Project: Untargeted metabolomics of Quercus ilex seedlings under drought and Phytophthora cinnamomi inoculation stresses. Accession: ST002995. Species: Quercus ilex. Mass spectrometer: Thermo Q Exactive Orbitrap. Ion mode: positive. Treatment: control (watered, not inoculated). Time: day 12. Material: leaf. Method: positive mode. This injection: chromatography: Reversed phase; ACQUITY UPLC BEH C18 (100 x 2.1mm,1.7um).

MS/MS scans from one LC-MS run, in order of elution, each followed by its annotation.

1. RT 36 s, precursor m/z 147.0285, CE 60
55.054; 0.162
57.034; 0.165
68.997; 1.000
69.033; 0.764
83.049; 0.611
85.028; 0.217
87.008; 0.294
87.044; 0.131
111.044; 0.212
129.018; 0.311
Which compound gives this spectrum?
Likely formula C5H6O5 ([M+H]+, ion C5H7O5+).
Annotated peaks: m/z 57.034 C3H5O+ (C2H2O4 lost); m/z 68.997 C3HO2+ (C2H6O3 lost); m/z 69.033 C4H5O+ (CH2O4 lost); m/z 85.028 C4H5O2+ (CH2O3 lost); m/z 87.008 C3H3O3+ (C2H4O2 lost); m/z 129.018 C5H5O4+ (H2O lost)
Candidates for C5H6O5 [M+H]+, with the chance of each: 0.29 3-hydroxypent-2-enedioic acid, O=C(O)C=C(O)CC(=O)O; 0.04 2-hydroxy-2-methyl-1,3-dioxane-4,6-dione, CC1(O)OC(=O)CC(=O)O1; 0.67 not listed

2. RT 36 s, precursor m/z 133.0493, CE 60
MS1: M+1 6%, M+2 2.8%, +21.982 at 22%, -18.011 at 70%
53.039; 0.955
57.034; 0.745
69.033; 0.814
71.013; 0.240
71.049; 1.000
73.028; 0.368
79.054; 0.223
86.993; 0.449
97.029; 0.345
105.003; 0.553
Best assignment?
Composition C5H9O4+; not identified further.
Annotated peaks: m/z 53.039 C4H5+ (CH4O4 lost); m/z 57.034 C3H5O+ (C2H4O3 lost); m/z 69.033 C4H5O+ (CH2O2 + H2O lost); m/z 71.013 C3H3O2+ (C2H6O2 lost); m/z 71.049 C4H7O+ (CH2O3 lost); m/z 73.028 C3H5O2+ (C2H4O2 lost); m/z 97.029 C5H5O2+ (2 H2O lost)

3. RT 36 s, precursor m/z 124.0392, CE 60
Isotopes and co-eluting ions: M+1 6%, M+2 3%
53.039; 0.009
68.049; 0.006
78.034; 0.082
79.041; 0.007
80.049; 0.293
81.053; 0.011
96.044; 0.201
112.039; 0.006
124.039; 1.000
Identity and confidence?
nicotinic acid, C6H5NO2, [M+H]+, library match (level 2). SMILES O=C(O)c1cccnc1 Alternative with the same formula: Isonicotinic acid (O=C(O)c1ccncc1). Belongs to Pyridines and derivatives.
Annotated peaks: m/z 53.039 C4H5+ (C2HNO2 lost); m/z 68.049 C4H6N+ (C2O2 lost); m/z 78.034 C5H4N+ (CH2O2 lost); m/z 80.049 C5H6N+ (CO2 lost); m/z 96.044 C5H6NO+ (CO lost); m/z 124.039 C6H6NO2+ (precursor)

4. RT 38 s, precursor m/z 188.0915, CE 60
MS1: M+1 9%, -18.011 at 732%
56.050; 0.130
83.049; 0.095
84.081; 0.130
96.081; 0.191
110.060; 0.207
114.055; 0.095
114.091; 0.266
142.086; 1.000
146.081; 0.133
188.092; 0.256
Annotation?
Likely formula C8H13NO4 ([M+H]+, ion C8H14NO4+). Class: Carboxylic acids and derivatives.
Annotated peaks: m/z 56.050 C3H6N+; m/z 83.049 C5H7O+; m/z 84.081 C5H10N+; m/z 96.081 C6H10N+ (C2H4O4 lost); m/z 110.060 C6H8NO+ (C2H6O3 lost); m/z 114.055 C5H8NO2+ (C3H6O2 lost); m/z 114.091 C6H12NO+ (C2H2O3 lost); m/z 142.086 C7H12NO2+ (CH2O2 lost); m/z 146.081 C6H12NO3+ (C2H2O lost); m/z 188.092 C8H14NO4+ (precursor)

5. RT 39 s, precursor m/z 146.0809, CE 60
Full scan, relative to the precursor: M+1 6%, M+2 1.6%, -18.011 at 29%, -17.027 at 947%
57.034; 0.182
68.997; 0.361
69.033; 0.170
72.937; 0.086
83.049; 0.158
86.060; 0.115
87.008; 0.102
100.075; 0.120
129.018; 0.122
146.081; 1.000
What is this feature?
Composition C6H12NO3+; not identified further.
Annotated peaks: m/z 57.034 C3H5O+ (C3H7NO2 lost); m/z 68.997 C3HO2+ (C3H11NO lost); m/z 69.033 C4H5O+ (C2H7NO2 lost); m/z 83.049 C5H7O+ (CH5NO2 lost); m/z 86.060 C4H8NO+ (C2H4O2 lost); m/z 87.008 C3H3O3+ (C3H9N lost); m/z 100.075 C5H10NO+ (CH2O2 lost); m/z 146.081 C6H12NO3+ (precursor)
